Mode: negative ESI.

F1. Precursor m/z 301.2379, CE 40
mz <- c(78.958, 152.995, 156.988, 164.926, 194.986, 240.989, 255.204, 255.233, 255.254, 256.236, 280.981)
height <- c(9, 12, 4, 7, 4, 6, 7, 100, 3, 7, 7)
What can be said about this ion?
Composition C17H33O4-; not identified further. Confidence 0.91. tR 10.4 min.

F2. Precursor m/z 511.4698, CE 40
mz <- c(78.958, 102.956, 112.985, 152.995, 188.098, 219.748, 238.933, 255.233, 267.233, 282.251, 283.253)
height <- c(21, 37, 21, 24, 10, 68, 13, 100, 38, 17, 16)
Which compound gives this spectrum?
Not annotated. tR 10.4 min.

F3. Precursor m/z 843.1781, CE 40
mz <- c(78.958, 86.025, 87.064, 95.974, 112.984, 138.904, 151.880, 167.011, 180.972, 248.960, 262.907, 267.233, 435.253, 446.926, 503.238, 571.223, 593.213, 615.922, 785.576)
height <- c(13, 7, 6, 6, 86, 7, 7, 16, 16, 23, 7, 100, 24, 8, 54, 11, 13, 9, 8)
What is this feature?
Unassigned. tR 10.5 min.

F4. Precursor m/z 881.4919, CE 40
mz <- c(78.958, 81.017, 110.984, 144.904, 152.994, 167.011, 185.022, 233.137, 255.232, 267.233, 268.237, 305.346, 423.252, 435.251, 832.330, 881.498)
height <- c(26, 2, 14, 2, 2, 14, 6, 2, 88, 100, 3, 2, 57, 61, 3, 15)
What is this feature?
Unassigned. tR 10.5 min.

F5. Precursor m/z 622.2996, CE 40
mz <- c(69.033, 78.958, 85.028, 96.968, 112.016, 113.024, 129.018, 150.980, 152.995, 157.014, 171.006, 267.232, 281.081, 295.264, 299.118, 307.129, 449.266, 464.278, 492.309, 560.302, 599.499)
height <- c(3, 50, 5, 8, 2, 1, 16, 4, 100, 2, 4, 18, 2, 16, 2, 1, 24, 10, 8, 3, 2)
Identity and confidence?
Composition C28H49NO12P-; not identified further. Class: Glycerophospholipids. Confidence 0.95. tR 10.5 min.

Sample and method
Organism: Edwardsiella tarda
Mass spectrometer: Agilent 6470A
Time: 5 h
Treatment: control (no arginine)
Medium: M9 minimal medium
Strain: ATCC 15947
Material: Bacterial cells
This injection: chromatography: Normal phase; Agilent ZORBAX Eclipse Plus C18 (100 x 2.1 mm, 3.5 µm)
Data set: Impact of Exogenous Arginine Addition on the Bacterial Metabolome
